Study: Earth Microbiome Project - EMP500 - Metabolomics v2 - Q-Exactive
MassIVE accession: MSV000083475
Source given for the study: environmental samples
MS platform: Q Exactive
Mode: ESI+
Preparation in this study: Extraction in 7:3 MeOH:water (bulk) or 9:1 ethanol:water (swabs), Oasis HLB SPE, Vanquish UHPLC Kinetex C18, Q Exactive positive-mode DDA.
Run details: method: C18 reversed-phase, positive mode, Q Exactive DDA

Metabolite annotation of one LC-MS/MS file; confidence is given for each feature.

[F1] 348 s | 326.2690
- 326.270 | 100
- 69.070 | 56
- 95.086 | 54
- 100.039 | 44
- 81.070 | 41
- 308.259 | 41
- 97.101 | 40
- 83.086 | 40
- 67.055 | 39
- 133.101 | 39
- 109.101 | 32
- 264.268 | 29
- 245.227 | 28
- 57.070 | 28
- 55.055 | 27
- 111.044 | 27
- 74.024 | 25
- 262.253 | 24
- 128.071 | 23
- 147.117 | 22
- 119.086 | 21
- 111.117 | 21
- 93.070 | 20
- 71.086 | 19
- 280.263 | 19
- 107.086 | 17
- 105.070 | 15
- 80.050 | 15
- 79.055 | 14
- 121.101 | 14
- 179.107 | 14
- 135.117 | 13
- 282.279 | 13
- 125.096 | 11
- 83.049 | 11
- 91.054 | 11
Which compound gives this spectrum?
The ion is C19H36NO3+.
Peak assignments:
- m/z 326.270 precursor
- m/z 308.259 C19H34NO2+
- m/z 282.279 C18H36NO+
- m/z 280.263 C18H34NO+
- m/z 264.268 C18H34N+
- m/z 262.253 C18H32N+
- m/z 245.227 C18H29+
- m/z 179.107 C11H15O2+
- m/z 128.071 C6H10NO2+
- m/z 125.096 C8H13O+
- m/z 119.086 C9H11+
- m/z 111.117 C8H15+
- m/z 111.044 C6H7O2+
- m/z 109.101 C8H13+
- m/z 107.086 C8H11+
- m/z 105.070 C8H9+
- m/z 100.039 C4H6NO2+
- m/z 97.101 C7H13+
- m/z 95.086 C7H11+
- m/z 93.070 C7H9+
- m/z 91.054 C7H7+
- m/z 83.086 C6H11+
- m/z 83.049 C5H7O+
- m/z 81.070 C6H9+
- m/z 80.050 C5H6N+
- m/z 79.055 C6H7+
- m/z 74.024 C2H4NO2+
- m/z 71.086 C5H11+
- m/z 69.070 C5H9+
- m/z 67.055 C5H7+
- m/z 57.070 C4H9+
- m/z 55.055 C4H7+

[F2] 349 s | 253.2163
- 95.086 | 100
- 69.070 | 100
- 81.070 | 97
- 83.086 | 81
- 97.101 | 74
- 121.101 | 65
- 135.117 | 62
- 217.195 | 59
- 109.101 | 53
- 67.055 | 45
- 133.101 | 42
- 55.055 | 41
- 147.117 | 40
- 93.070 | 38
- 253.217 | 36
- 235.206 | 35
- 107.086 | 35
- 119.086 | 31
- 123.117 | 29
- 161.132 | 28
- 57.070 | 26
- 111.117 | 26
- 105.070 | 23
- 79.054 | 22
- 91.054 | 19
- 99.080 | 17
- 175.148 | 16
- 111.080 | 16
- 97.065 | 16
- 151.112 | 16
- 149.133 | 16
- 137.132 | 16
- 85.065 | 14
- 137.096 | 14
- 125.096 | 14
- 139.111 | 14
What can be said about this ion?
The ion is C16H29O2+. Class: Fatty Acyls.
Peak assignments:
- m/z 253.217 precursor
- m/z 235.206 C16H27O+
- m/z 217.195 C16H25+
- m/z 175.148 C13H19+
- m/z 151.112 C10H15O+
- m/z 149.133 C11H17+
- m/z 139.111 C9H15O+
- m/z 137.132 C10H17+
- m/z 137.096 C9H13O+
- m/z 125.096 C8H13O+
- m/z 119.086 C9H11+
- m/z 111.117 C8H15+
- m/z 111.080 C7H11O+
- m/z 109.101 C8H13+
- m/z 107.086 C8H11+
- m/z 105.070 C8H9+
- m/z 99.080 C6H11O+
- m/z 97.101 C7H13+
- m/z 97.065 C6H9O+
- m/z 95.086 C7H11+
- m/z 93.070 C7H9+
- m/z 91.054 C7H7+
- m/z 85.065 C5H9O+
- m/z 83.086 C6H11+
- m/z 81.070 C6H9+
- m/z 79.054 C6H7+
- m/z 69.070 C5H9+
- m/z 67.055 C5H7+
- m/z 57.070 C4H9+
- m/z 55.055 C4H7+

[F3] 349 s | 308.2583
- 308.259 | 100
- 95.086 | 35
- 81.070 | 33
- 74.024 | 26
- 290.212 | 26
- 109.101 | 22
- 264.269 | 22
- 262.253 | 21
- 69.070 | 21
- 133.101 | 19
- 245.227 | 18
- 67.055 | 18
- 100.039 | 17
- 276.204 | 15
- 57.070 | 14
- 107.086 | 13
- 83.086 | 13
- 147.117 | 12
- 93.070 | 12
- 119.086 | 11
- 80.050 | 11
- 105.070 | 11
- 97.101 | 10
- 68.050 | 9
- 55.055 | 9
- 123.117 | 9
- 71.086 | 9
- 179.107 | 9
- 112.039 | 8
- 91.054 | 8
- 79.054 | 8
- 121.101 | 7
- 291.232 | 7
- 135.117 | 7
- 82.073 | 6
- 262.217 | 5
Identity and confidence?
The ion is C19H34NO2+.
Peak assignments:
- m/z 308.259 precursor
- m/z 291.232 C19H31O2+
- m/z 264.269 C18H34N+
- m/z 262.253 C18H32N+
- m/z 262.217 C17H28NO+
- m/z 245.227 C18H29+
- m/z 179.107 C11H15O2+
- m/z 119.086 C9H11+
- m/z 112.039 C5H6NO2+
- m/z 109.101 C8H13+
- m/z 107.086 C8H11+
- m/z 105.070 C8H9+
- m/z 100.039 C4H6NO2+
- m/z 97.101 C7H13+
- m/z 95.086 C7H11+
- m/z 93.070 C7H9+
- m/z 91.054 C7H7+
- m/z 83.086 C6H11+
- m/z 81.070 C6H9+
- m/z 80.050 C5H6N+
- m/z 79.054 C6H7+
- m/z 74.024 C2H4NO2+
- m/z 71.086 C5H11+
- m/z 69.070 C5H9+
- m/z 68.050 C4H6N+
- m/z 67.055 C5H7+
- m/z 57.070 C4H9+
- m/z 55.055 C4H7+

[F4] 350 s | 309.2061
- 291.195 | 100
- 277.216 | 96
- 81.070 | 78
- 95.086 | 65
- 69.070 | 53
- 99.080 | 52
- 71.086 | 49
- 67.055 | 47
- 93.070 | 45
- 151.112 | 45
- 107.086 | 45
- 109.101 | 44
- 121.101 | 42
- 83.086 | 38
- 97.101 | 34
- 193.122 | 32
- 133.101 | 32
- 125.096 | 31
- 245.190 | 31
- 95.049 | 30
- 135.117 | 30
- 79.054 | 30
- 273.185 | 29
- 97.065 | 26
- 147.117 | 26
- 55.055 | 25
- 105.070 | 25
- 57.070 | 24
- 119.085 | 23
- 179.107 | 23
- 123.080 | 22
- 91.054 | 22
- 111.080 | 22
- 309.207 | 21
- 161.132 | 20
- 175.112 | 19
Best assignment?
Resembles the [M+H]+ spectrum of FA 18:3;O (m/z 295.2268); the precursor differs by +O -H2. That gives C18H28O4 ([M+H]+). Suggests CH2 oxidized to a carbonyl. Treat the relationship as a lead only.
Peak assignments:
- m/z 309.207 precursor
- m/z 291.195 C18H27O3+
- m/z 193.122 C12H17O2+
- m/z 179.107 C11H15O2+
- m/z 175.112 C12H15O+
- m/z 151.112 C10H15O+
- m/z 125.096 C8H13O+
- m/z 119.085 C9H11+
- m/z 111.080 C7H11O+
- m/z 109.101 C8H13+
- m/z 107.086 C8H11+
- m/z 105.070 C8H9+
- m/z 99.080 C6H11O+
- m/z 97.101 C7H13+
- m/z 97.065 C6H9O+
- m/z 95.086 C7H11+
- m/z 95.049 C6H7O+
- m/z 93.070 C7H9+
- m/z 91.054 C7H7+
- m/z 83.086 C6H11+
- m/z 81.070 C6H9+
- m/z 79.054 C6H7+
- m/z 71.086 C5H11+
- m/z 69.070 C5H9+
- m/z 67.055 C5H7+
- m/z 57.070 C4H9+
- m/z 55.055 C4H7+

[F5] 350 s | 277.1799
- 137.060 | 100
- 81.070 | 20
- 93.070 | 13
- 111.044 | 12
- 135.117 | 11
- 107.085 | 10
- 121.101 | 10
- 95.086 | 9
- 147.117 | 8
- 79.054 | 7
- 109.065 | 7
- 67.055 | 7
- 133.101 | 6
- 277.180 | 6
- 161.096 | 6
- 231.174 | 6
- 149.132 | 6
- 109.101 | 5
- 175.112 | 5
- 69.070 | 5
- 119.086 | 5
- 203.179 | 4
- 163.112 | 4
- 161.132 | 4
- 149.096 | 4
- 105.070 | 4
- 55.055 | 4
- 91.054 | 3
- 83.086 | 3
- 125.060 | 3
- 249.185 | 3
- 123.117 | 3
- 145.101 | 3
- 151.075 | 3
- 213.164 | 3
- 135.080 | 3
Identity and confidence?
The ion is C17H25O3+.
Peak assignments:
- m/z 277.180 precursor
- m/z 231.174 C16H23O+
- m/z 203.179 C15H23+
- m/z 175.112 C12H15O+
- m/z 163.112 C11H15O+
- m/z 161.096 C11H13O+
- m/z 149.132 C11H17+
- m/z 137.060 C8H9O2+
- m/z 119.086 C9H11+
- m/z 111.044 C6H7O2+
- m/z 109.101 C8H13+
- m/z 109.065 C7H9O+
- m/z 107.085 C8H11+
- m/z 95.086 C7H11+
- m/z 93.070 C7H9+
- m/z 81.070 C6H9+
- m/z 79.054 C6H7+
- m/z 69.070 C5H9+
- m/z 67.055 C5H7+

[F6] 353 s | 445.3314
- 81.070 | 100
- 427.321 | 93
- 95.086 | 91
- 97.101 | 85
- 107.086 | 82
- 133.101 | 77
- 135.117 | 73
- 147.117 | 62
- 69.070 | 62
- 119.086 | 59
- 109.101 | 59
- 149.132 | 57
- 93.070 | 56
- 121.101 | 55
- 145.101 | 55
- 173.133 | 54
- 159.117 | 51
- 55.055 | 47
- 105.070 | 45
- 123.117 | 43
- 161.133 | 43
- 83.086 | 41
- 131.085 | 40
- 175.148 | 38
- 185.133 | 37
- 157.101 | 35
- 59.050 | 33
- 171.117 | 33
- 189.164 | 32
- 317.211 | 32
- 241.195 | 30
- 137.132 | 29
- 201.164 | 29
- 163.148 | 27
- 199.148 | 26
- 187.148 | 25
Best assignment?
The ion is C28H45O4+. Class: Steroids and steroid derivatives.
Peak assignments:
- m/z 427.321 C28H43O3+
- m/z 317.211 C20H29O3+
- m/z 241.195 C18H25+
- m/z 201.164 C15H21+
- m/z 199.148 C15H19+
- m/z 189.164 C14H21+
- m/z 187.148 C14H19+
- m/z 185.133 C14H17+
- m/z 175.148 C13H19+
- m/z 171.117 C13H15+
- m/z 163.148 C12H19+
- m/z 149.132 C11H17+
- m/z 137.132 C10H17+
- m/z 119.086 C9H11+
- m/z 109.101 C8H13+
- m/z 107.086 C8H11+
- m/z 105.070 C8H9+
- m/z 97.101 C7H13+
- m/z 95.086 C7H11+
- m/z 93.070 C7H9+
- m/z 83.086 C6H11+
- m/z 81.070 C6H9+
- m/z 69.070 C5H9+
- m/z 59.050 C3H7O+
- m/z 55.055 C4H7+

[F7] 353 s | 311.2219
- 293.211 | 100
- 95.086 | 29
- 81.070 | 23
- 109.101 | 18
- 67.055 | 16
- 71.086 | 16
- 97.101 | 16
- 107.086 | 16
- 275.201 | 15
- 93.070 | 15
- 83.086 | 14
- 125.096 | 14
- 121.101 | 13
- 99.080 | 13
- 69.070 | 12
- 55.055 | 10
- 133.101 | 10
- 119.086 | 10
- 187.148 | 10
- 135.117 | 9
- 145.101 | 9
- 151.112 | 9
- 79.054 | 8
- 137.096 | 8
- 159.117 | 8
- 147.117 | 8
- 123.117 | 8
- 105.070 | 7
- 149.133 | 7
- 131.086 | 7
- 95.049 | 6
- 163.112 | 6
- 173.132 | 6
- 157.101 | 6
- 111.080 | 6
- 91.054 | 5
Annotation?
The ion is C18H31O4+.
Peak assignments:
- m/z 293.211 C18H29O3+
- m/z 275.201 C18H27O2+
- m/z 163.112 C11H15O+
- m/z 151.112 C10H15O+
- m/z 149.133 C11H17+
- m/z 137.096 C9H13O+
- m/z 125.096 C8H13O+
- m/z 119.086 C9H11+
- m/z 111.080 C7H11O+
- m/z 109.101 C8H13+
- m/z 107.086 C8H11+
- m/z 105.070 C8H9+
- m/z 99.080 C6H11O+
- m/z 97.101 C7H13+
- m/z 95.086 C7H11+
- m/z 95.049 C6H7O+
- m/z 93.070 C7H9+
- m/z 91.054 C7H7+
- m/z 83.086 C6H11+
- m/z 81.070 C6H9+
- m/z 79.054 C6H7+
- m/z 71.086 C5H11+
- m/z 69.070 C5H9+
- m/z 67.055 C5H7+
- m/z 55.055 C4H7+

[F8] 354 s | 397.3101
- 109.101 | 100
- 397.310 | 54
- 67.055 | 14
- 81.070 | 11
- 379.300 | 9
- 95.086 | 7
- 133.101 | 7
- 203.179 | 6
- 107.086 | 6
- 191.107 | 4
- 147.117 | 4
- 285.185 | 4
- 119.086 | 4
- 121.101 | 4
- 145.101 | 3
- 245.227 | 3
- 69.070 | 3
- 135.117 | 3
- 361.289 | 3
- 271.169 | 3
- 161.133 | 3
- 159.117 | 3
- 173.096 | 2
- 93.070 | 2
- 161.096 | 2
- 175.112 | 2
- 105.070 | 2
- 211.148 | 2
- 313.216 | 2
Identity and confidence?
The ion is C27H41O2+.
Peak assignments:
- m/z 397.310 precursor
- m/z 379.300 C27H39O+
- m/z 285.185 C19H25O2+
- m/z 203.179 C15H23+
- m/z 191.107 C12H15O2+
- m/z 119.086 C9H11+
- m/z 109.101 C8H13+
- m/z 107.086 C8H11+
- m/z 95.086 C7H11+
- m/z 81.070 C6H9+
- m/z 67.055 C5H7+

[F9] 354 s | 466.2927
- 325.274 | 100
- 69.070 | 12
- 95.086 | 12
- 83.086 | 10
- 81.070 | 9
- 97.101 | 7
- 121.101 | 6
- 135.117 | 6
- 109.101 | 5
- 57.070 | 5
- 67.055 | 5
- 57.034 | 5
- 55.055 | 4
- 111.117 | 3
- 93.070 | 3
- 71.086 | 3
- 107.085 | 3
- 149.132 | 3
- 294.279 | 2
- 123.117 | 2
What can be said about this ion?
Fragments are those of a lysophosphatidylethanolamine. Mass fits LPE 17:1, C22H44NO7P, as [M+H]+.
Peak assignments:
- m/z 325.274 C20H37O3+
- m/z 109.101 C8H13+
- m/z 97.101 C7H13+
- m/z 95.086 C7H11+
- m/z 83.086 C6H11+
- m/z 81.070 C6H9+
- m/z 69.070 C5H9+
- m/z 67.055 C5H7+
- m/z 57.070 C4H9+
- m/z 57.034 C3H5O+

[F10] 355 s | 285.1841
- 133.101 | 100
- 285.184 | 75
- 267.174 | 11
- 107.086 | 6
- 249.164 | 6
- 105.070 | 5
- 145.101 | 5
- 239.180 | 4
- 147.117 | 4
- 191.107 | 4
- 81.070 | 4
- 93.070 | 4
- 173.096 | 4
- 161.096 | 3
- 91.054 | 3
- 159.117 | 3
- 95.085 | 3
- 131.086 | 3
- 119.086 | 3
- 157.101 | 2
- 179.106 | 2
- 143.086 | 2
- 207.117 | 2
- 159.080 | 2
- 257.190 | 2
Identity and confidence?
The ion is C19H25O2+.
Peak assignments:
- m/z 285.184 precursor
- m/z 267.174 C19H23O+
- m/z 249.164 C19H21+
- m/z 239.180 C18H23+
- m/z 191.107 C12H15O2+
- m/z 107.086 C8H11+
- m/z 105.070 C8H9+

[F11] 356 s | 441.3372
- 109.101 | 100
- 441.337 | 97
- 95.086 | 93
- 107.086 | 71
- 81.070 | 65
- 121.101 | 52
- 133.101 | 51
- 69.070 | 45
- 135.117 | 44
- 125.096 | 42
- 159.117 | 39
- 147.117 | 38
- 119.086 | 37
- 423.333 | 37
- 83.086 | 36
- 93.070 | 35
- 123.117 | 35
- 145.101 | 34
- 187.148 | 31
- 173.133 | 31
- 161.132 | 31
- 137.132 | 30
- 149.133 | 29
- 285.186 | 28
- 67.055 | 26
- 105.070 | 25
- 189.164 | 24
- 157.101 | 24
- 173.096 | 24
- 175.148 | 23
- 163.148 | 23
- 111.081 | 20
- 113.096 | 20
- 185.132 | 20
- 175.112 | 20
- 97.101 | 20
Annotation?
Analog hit: enoxolone | CC1(C(=O)O)CCC2(C)CCC3(C)C(=CC(=O)C4C5(C)CCC(O)C(C)(C)C5CCC43C)C2C1 | [M+H-H2O]+ | delta -12.0000 | -C. That gives C29H45O3+. The formula is firmer than the structure.
Peak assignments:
- m/z 441.337 precursor
- m/z 189.164 C14H21+
- m/z 187.148 C14H19+
- m/z 185.132 C14H17+
- m/z 175.148 C13H19+
- m/z 175.112 C12H15O+
- m/z 163.148 C12H19+
- m/z 149.133 C11H17+
- m/z 137.132 C10H17+
- m/z 119.086 C9H11+
- m/z 109.101 C8H13+
- m/z 107.086 C8H11+
- m/z 105.070 C8H9+
- m/z 97.101 C7H13+
- m/z 95.086 C7H11+
- m/z 93.070 C7H9+
- m/z 83.086 C6H11+
- m/z 81.070 C6H9+
- m/z 69.070 C5H9+
- m/z 67.055 C5H7+

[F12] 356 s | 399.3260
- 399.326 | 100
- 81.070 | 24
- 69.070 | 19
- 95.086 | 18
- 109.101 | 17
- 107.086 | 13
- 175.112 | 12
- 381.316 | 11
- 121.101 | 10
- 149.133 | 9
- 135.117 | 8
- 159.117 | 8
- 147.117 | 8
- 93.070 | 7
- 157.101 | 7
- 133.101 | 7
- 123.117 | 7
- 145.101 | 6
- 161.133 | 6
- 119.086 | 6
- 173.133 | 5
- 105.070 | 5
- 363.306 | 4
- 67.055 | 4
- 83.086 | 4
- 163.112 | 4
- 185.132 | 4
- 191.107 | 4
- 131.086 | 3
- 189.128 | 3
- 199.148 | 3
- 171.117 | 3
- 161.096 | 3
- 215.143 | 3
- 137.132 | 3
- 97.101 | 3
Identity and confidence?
The ion is C27H43O2+.
Peak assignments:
- m/z 399.326 precursor
- m/z 381.316 C27H41O+
- m/z 363.306 C27H39+
- m/z 215.143 C15H19O+
- m/z 199.148 C15H19+
- m/z 191.107 C12H15O2+
- m/z 189.128 C13H17O+
- m/z 185.132 C14H17+
- m/z 175.112 C12H15O+
- m/z 171.117 C13H15+
- m/z 163.112 C11H15O+
- m/z 161.096 C11H13O+
- m/z 149.133 C11H17+
- m/z 137.132 C10H17+
- m/z 119.086 C9H11+
- m/z 109.101 C8H13+
- m/z 107.086 C8H11+
- m/z 105.070 C8H9+
- m/z 97.101 C7H13+
- m/z 95.086 C7H11+
- m/z 93.070 C7H9+
- m/z 83.086 C6H11+
- m/z 81.070 C6H9+
- m/z 69.070 C5H9+
- m/z 67.055 C5H7+

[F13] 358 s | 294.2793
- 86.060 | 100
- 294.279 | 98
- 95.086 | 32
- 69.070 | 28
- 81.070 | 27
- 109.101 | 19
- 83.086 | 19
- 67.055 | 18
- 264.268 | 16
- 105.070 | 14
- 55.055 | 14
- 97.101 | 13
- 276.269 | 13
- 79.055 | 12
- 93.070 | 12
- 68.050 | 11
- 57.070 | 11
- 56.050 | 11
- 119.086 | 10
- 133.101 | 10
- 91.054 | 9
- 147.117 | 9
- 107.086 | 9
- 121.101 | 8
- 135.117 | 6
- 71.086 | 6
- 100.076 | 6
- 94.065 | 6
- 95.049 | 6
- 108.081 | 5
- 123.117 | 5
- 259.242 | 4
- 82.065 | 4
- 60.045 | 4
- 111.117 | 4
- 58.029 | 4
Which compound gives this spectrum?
The ion is C19H36NO+.
Peak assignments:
- m/z 294.279 precursor
- m/z 276.269 C19H34N+
- m/z 264.268 C18H34N+
- m/z 259.242 C19H31+
- m/z 119.086 C9H11+
- m/z 109.101 C8H13+
- m/z 108.081 C7H10N+
- m/z 107.086 C8H11+
- m/z 105.070 C8H9+
- m/z 100.076 C5H10NO+
- m/z 97.101 C7H13+
- m/z 95.086 C7H11+
- m/z 95.049 C6H7O+
- m/z 94.065 C6H8N+
- m/z 93.070 C7H9+
- m/z 91.054 C7H7+
- m/z 86.060 C4H8NO+
- m/z 83.086 C6H11+
- m/z 82.065 C5H8N+
- m/z 81.070 C6H9+
- m/z 79.055 C6H7+
- m/z 71.086 C5H11+
- m/z 69.070 C5H9+
- m/z 68.050 C4H6N+
- m/z 67.055 C5H7+
- m/z 60.045 C2H6NO+
- m/z 57.070 C4H9+
- m/z 56.050 C3H6N+
- m/z 55.055 C4H7+

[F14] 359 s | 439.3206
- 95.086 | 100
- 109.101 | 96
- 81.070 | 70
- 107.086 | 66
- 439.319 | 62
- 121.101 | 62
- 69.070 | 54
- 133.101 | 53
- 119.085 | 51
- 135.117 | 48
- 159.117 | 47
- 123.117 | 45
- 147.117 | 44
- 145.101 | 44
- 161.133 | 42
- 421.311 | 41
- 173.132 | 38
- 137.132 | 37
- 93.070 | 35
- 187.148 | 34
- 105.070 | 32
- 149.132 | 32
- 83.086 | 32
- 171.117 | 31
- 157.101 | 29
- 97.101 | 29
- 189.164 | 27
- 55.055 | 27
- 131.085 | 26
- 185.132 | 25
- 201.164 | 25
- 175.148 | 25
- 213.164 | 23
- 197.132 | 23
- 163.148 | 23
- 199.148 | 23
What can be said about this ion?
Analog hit: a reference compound | CC(=CCCC(C)C1CCC2(C)C3=CCC4C(C)(C)C(=O)CCC4(C)C3CCC12C)C(=O)O | [M+H]+ | delta -16.0313 | -CH4. Formula C29H42O3, [M+H]+. The scaffold is a hypothesis.
Peak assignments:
- m/z 439.319 precursor
- m/z 421.311 C29H41O2+
- m/z 201.164 C15H21+
- m/z 199.148 C15H19+
- m/z 189.164 C14H21+
- m/z 187.148 C14H19+
- m/z 185.132 C14H17+
- m/z 175.148 C13H19+
- m/z 171.117 C13H15+
- m/z 163.148 C12H19+
- m/z 149.132 C11H17+
- m/z 137.132 C10H17+
- m/z 119.085 C9H11+
- m/z 109.101 C8H13+
- m/z 107.086 C8H11+
- m/z 105.070 C8H9+
- m/z 95.086 C7H11+
- m/z 93.070 C7H9+
- m/z 83.086 C6H11+
- m/z 81.070 C6H9+
- m/z 69.070 C5H9+
- m/z 55.055 C4H7+

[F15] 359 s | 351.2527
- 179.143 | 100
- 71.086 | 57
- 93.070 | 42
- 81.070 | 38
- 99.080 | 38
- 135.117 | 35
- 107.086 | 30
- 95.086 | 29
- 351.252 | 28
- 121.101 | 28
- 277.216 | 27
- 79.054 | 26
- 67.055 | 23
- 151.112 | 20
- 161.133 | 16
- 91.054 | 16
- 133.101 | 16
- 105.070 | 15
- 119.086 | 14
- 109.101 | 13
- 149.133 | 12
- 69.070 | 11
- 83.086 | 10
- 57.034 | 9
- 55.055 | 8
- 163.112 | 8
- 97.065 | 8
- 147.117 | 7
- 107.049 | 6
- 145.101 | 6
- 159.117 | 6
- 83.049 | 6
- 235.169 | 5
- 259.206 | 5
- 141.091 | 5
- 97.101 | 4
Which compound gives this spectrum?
The ion is C21H35O4+.
Peak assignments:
- m/z 351.252 precursor
- m/z 277.216 C18H29O2+
- m/z 259.206 C18H27O+
- m/z 235.169 C15H23O2+
- m/z 179.143 C12H19O+
- m/z 163.112 C11H15O+
- m/z 151.112 C10H15O+
- m/z 149.133 C11H17+
- m/z 141.091 C8H13O2+
- m/z 119.086 C9H11+
- m/z 109.101 C8H13+
- m/z 107.086 C8H11+
- m/z 107.049 C7H7O+
- m/z 105.070 C8H9+
- m/z 99.080 C6H11O+
- m/z 97.101 C7H13+
- m/z 97.065 C6H9O+
- m/z 95.086 C7H11+
- m/z 93.070 C7H9+
- m/z 91.054 C7H7+
- m/z 83.086 C6H11+
- m/z 83.049 C5H7O+
- m/z 81.070 C6H9+
- m/z 79.054 C6H7+
- m/z 71.086 C5H11+
- m/z 69.070 C5H9+
- m/z 67.055 C5H7+
- m/z 57.034 C3H5O+
- m/z 55.055 C4H7+

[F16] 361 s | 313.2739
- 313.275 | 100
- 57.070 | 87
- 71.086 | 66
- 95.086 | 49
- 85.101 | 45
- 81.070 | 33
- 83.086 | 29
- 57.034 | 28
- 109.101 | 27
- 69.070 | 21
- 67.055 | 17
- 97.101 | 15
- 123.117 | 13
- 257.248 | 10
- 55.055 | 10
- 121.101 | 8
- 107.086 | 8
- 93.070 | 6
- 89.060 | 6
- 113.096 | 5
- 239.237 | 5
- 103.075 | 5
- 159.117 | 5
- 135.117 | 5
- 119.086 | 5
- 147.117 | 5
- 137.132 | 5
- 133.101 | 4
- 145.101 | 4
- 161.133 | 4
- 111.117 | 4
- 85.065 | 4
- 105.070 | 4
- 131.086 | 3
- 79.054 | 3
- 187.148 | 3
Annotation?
The ion is C19H37O3+.
Peak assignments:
- m/z 313.275 precursor
- m/z 257.248 C16H33O2+
- m/z 239.237 C16H31O+
- m/z 137.132 C10H17+
- m/z 119.086 C9H11+
- m/z 113.096 C7H13O+
- m/z 111.117 C8H15+
- m/z 109.101 C8H13+
- m/z 107.086 C8H11+
- m/z 105.070 C8H9+
- m/z 103.075 C5H11O2+
- m/z 97.101 C7H13+
- m/z 95.086 C7H11+
- m/z 93.070 C7H9+
- m/z 85.101 C6H13+
- m/z 85.065 C5H9O+
- m/z 83.086 C6H11+
- m/z 81.070 C6H9+
- m/z 71.086 C5H11+
- m/z 69.070 C5H9+
- m/z 67.055 C5H7+
- m/z 57.070 C4H9+
- m/z 57.034 C3H5O+
- m/z 55.055 C4H7+

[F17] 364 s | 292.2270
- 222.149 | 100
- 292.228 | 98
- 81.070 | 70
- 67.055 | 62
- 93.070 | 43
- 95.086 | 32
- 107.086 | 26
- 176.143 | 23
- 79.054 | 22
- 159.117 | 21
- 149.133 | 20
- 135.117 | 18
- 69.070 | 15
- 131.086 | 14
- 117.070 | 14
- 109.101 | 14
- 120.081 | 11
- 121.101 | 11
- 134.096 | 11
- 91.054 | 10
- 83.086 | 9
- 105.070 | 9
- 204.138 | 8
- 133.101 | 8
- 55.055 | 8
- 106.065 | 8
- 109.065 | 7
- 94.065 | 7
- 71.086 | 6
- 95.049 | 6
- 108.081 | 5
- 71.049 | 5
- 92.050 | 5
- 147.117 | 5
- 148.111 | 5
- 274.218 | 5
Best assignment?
The ion is C18H30NO2+.
Peak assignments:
- m/z 292.228 precursor
- m/z 274.218 C18H28NO+
- m/z 222.149 C13H20NO2+
- m/z 204.138 C13H18NO+
- m/z 176.143 C12H18N+
- m/z 149.133 C11H17+
- m/z 134.096 C9H12N+
- m/z 120.081 C8H10N+
- m/z 117.070 C9H9+
- m/z 109.101 C8H13+
- m/z 109.065 C7H9O+
- m/z 108.081 C7H10N+
- m/z 107.086 C8H11+
- m/z 106.065 C7H8N+
- m/z 105.070 C8H9+
- m/z 95.086 C7H11+
- m/z 95.049 C6H7O+
- m/z 94.065 C6H8N+
- m/z 93.070 C7H9+
- m/z 92.050 C6H6N+
- m/z 91.054 C7H7+
- m/z 83.086 C6H11+
- m/z 81.070 C6H9+
- m/z 79.054 C6H7+
- m/z 71.086 C5H11+
- m/z 71.049 C4H7O+
- m/z 69.070 C5H9+
- m/z 67.055 C5H7+
- m/z 55.055 C4H7+

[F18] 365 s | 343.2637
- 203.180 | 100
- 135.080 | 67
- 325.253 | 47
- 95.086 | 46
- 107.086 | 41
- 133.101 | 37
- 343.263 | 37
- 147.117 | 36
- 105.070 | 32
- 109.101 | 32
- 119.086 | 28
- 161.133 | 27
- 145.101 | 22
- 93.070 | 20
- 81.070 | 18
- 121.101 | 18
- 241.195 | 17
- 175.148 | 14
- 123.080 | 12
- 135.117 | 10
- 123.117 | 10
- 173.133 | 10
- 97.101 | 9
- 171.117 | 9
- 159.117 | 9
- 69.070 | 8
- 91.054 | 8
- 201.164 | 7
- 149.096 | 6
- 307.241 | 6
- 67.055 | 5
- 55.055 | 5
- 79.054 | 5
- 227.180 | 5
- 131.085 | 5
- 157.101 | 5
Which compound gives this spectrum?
The ion is C23H35O2+.
Peak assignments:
- m/z 343.263 precursor
- m/z 325.253 C23H33O+
- m/z 307.241 C23H31+
- m/z 241.195 C18H25+
- m/z 227.180 C17H23+
- m/z 203.180 C15H23+
- m/z 201.164 C15H21+
- m/z 175.148 C13H19+
- m/z 171.117 C13H15+
- m/z 149.096 C10H13O+
- m/z 119.086 C9H11+
- m/z 109.101 C8H13+
- m/z 107.086 C8H11+
- m/z 105.070 C8H9+
- m/z 97.101 C7H13+
- m/z 95.086 C7H11+
- m/z 93.070 C7H9+
- m/z 91.054 C7H7+
- m/z 81.070 C6H9+
- m/z 79.054 C6H7+
- m/z 69.070 C5H9+
- m/z 67.055 C5H7+
- m/z 55.055 C4H7+
